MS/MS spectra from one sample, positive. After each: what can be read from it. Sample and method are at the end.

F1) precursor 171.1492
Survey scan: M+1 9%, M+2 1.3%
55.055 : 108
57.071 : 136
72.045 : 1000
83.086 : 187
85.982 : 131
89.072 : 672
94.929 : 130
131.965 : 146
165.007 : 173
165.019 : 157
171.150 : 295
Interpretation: Ion C9H19N2O+, likely [M+H]+ of C9H18N2O; structure open. (p = 0.94). RT = 603 s CE 30.
Fragment ions: 55.055 C4H7+; 57.071 C4H9+; 72.045 C3H6NO+; 83.086 C6H11+; 89.072 C3H9N2O+; 171.150 C9H19N2O+ precursor
Chance of each structure for C9H18N2O [M+H]+: 3-Cyclohexyl-1,1-dimethylurea, CN(C)C(=O)NC1CCCCC1, p=25%; none of these, p=75%

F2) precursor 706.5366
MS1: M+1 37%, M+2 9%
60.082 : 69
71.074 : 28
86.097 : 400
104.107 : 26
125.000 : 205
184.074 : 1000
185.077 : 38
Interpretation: [M+H]+ of PC 30:0, C38H76NO8P (rule-based lipid annotation). RT = 603 s CE 30.
Fragment ions: 60.082 C3H10N+; 86.097 C5H12N+; 125.000 C2H6O4P+; 184.074 C5H15NO4P+

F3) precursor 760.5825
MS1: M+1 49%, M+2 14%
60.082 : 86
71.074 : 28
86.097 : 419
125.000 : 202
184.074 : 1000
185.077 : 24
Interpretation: [M+H]+ of PC 34:1, C42H82NO8P (rule-based lipid annotation). Only the total of carbons and double bonds is known. RT = 604 s CE 30.
Fragment ions: 60.082 C3H10N+; 86.097 C5H12N+; 125.000 C2H6O4P+; 184.074 C5H15NO4P+

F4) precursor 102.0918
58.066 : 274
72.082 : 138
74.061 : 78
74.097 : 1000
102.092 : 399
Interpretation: The ion is C5H12NO+. May be an in-source fragment. (p = 0.94). RT = 610 s CE 30.
Fragment ions: 58.066 C3H8N+; 72.082 C4H10N+; 74.061 C3H8NO+; 74.097 C4H12N+; 102.092 C5H12NO+ precursor

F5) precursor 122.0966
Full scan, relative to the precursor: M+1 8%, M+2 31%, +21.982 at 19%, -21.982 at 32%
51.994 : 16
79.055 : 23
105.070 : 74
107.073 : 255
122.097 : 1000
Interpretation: Ion C8H12N+, likely [M+H]+ of C8H11N; structure open. (p = 0.91). RT = 611 s CE 30.
Fragment ions: 79.055 C6H7+; 105.070 C8H9+; 107.073 C7H9N+•; 122.097 C8H12N+ precursor
Chance of each structure for C8H11N [M+H]+: 2,4-Dimethylaniline, Cc1ccc(N)c(C)c1, p=34%; 2,5-Xylidine, Cc1ccc(C)c(N)c1, p=14%; 3,5-Xylidine, Cc1cc(C)cc(N)c1, p=14%; none of these, p=38%

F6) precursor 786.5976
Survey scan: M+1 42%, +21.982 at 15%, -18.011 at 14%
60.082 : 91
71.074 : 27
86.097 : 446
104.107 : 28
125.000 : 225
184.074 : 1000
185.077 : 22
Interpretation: [M+H]+ of PC 36:2, C44H84NO8P (rule-based lipid annotation). RT = 613 s CE 30.
Fragment ions: 60.082 C3H10N+; 86.097 C5H12N+; 125.000 C2H6O4P+; 184.074 C5H15NO4P+

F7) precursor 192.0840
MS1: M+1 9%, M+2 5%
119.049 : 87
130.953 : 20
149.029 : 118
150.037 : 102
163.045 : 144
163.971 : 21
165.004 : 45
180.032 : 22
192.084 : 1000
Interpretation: The ion is C11H14NS+. (p = 0.99). RT = 625 s CE 30.
Fragment ions: 149.029 C8H7NS+•; 150.037 C8H8NS+; 163.045 C9H9NS+•; 192.084 C11H14NS+ precursor

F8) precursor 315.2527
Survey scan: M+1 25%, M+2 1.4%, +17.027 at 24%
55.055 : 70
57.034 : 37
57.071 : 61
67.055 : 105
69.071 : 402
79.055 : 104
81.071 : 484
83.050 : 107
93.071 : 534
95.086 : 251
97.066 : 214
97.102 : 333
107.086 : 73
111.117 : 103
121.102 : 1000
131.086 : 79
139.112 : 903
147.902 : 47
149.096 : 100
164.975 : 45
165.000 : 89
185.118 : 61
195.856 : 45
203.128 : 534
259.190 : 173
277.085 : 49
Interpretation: Dibutyl sebacate, C18H34O4, [M+H]+, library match (level 2). SMILES O(CCCC)C(=O)CCCCCCCCC(=O)OCCCC. RT = 631 s CE 30.
Fragment ions: 55.055 C4H7+; 57.034 C3H5O+; 57.071 C4H9+ (*CCCC); 67.055 C5H7+; 69.071 C5H9+; 79.055 C6H7+; 81.071 C6H9+; 83.050 C5H7O+; 93.071 C7H9+; 95.086 C7H11+; 97.066 C6H9O+; 97.102 C7H13+; 107.086 C8H11+; 111.117 C8H15+; 121.102 C9H13+; 131.086 C10H11+; 139.112 C9H15O+; 149.096 C10H13O+; 185.118 C10H17O3+; 203.128 C10H19O4+

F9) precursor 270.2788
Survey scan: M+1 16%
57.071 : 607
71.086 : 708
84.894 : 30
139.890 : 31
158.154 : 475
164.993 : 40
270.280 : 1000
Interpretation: Ion C17H36NO+, likely [M+H]+ of C17H35NO; structure open. (p = 0.97). RT = 632 s CE 30.
Fragment ions: 57.071 C4H9+; 71.086 C5H11+; 158.154 C9H20NO+; 270.280 C17H36NO+ precursor
Chance of each structure for C17H35NO [M+H]+: N,N-bis(2-ethylhexyl)formamide, CCCCC(CC)CN(C=O)CC(CC)CCCC, p=28%; N,N-dioctylformamide, CCCCCCCCN(C=O)CCCCCCCC, p=6%; N-octylnonanamide, CCCCCCCCNC(=O)CCCCCCCC, p=4%; none of these, p=62%

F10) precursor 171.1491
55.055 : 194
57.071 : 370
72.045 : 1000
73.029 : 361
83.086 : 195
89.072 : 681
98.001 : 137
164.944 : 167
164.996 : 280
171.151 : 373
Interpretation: Ion C9H19N2O+, likely [M+H]+ of C9H18N2O; structure open. (p = 0.94). RT = 635 s CE 30.
Fragment ions: 55.055 C4H7+; 57.071 C4H9+; 72.045 C3H6NO+; 83.086 C6H11+; 89.072 C3H9N2O+; 171.151 C9H19N2O+ precursor
Chance of each structure for C9H18N2O [M+H]+: 3-Cyclohexyl-1,1-dimethylurea, CN(C)C(=O)NC1CCCCC1, p=47%; none of these, p=53%

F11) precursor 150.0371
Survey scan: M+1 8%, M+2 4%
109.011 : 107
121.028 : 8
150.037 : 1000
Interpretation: The ion is C8H8NS+. Likely class: Benzothiazoles. (p = 1.00). RT = 638 s CE 30.
Fragment ions: 109.011 C6H5S+; 150.037 C8H8NS+ precursor

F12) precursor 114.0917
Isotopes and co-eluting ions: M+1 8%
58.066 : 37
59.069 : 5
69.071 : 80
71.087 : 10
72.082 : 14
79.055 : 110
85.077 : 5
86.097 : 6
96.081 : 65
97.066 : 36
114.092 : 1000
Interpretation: [M+H]+, C6H11NO, O=C1CCCCCN1, Caprolactam [level 2] The isomer Cyclohexanone oxime (ON=C1CCCCC1) fits about as well. RT = 641 s CE 30.
Fragment ions: 69.071 C5H9+; 71.087 C5H11+; 72.082 C4H10N+; 79.055 C6H7+; 86.097 C5H12N+; 96.081 C6H10N+; 97.066 C6H9O+; 114.092 C6H12NO+ precursor

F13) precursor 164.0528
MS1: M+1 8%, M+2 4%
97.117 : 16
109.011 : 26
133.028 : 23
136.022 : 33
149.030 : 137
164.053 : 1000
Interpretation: Ion C9H10NS+, likely [M+H]+ of C9H9NS; structure open. (p = 0.92). RT = 642 s CE 30.
Fragment ions: 109.011 C6H5S+; 136.022 C7H6NS+; 149.030 C8H7NS+•; 164.053 C9H10NS+ precursor
Chance of each structure for C9H9NS [M+H]+: 2-ethyl-1,3-benzothiazole, CCc1nc2ccccc2s1, p=38%; none of these, p=62%

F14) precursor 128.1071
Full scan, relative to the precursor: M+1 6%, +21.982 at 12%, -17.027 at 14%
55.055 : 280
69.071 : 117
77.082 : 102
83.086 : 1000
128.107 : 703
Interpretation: The ion is C7H14NO+. (p = 1.00). RT = 642 s CE 30.
Fragment ions: 55.055 C4H7+; 69.071 C5H9+; 83.086 C6H11+; 128.107 C7H14NO+ precursor

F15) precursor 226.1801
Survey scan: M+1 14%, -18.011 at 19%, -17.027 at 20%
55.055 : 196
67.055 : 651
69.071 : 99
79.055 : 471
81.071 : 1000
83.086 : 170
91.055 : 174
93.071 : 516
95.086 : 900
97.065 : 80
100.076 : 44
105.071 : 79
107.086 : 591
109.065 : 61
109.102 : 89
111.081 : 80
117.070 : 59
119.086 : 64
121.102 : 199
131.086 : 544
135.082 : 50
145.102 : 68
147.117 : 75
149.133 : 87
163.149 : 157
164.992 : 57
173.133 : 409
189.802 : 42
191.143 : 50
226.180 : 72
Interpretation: The ion is C13H24NO2+. (p = 1.00). RT = 645 s CE 30.
Fragment ions: 55.055 C4H7+; 67.055 C5H7+; 69.071 C5H9+; 79.055 C6H7+; 81.071 C6H9+; 83.086 C6H11+; 91.055 C7H7+; 93.071 C7H9+; 95.086 C7H11+; 97.065 C6H9O+; 100.076 C5H10NO+; 105.071 C8H9+; 107.086 C8H11+; 109.065 C7H9O+; 109.102 C8H13+; 111.081 C7H11O+; 117.070 C9H9+; 119.086 C9H11+; 121.102 C9H13+; 131.086 C10H11+; 145.102 C11H13+; 147.117 C11H15+; 149.133 C11H17+; 163.149 C12H19+; 173.133 C13H17+; 191.143 C13H19O+; 226.180 C13H24NO2+ precursor

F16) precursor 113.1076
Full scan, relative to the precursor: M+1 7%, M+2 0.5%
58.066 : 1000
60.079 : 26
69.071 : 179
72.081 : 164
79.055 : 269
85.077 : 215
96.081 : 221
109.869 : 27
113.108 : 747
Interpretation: Ion C6H13N2+, likely [M+H]+ of C6H12N2; structure open. (p = 0.73). RT = 647 s CE 30.
Fragment ions: 58.066 C3H8N+; 69.071 C5H9+; 72.081 C4H10N+; 85.077 C4H9N2+; 96.081 C6H10N+; 113.108 C6H13N2+ precursor

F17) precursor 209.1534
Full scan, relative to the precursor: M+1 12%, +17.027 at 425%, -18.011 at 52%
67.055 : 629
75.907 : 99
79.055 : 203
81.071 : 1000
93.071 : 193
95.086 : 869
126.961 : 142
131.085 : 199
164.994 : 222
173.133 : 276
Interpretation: The ion is C13H21O2+. (p = 1.00). RT = 647 s CE 30.
Fragment ions: 67.055 C5H7+; 79.055 C6H7+; 81.071 C6H9+; 93.071 C7H9+; 95.086 C7H11+; 131.085 C10H11+; 173.133 C13H17+

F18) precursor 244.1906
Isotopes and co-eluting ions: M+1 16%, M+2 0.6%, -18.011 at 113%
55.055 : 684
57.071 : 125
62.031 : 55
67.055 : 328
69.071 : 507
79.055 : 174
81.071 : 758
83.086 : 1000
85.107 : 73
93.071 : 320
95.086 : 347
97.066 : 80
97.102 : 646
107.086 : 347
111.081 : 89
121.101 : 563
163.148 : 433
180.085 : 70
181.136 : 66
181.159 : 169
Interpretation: The ion is C13H26NO3+. Likely class: Fatty Acyls. (p = 1.00). RT = 655 s CE 30.
Fragment ions: 55.055 C4H7+; 57.071 C4H9+; 67.055 C5H7+; 69.071 C5H9+; 79.055 C6H7+; 81.071 C6H9+; 83.086 C6H11+; 93.071 C7H9+; 95.086 C7H11+; 97.066 C6H9O+; 97.102 C7H13+; 107.086 C8H11+; 111.081 C7H11O+; 121.101 C9H13+; 163.148 C12H19+; 181.159 C12H21O+

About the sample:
Organism or sample type: Homo sapiens
Acquired on: Thermo Q Exactive Orbitrap
Treatment: normoxia (control)
Method: positive mode, reversed phase
Material: cultured cells
Strain: T24 bladder cancer cell line
Time: 24 h
This injection: sample source: T24 cells
Title: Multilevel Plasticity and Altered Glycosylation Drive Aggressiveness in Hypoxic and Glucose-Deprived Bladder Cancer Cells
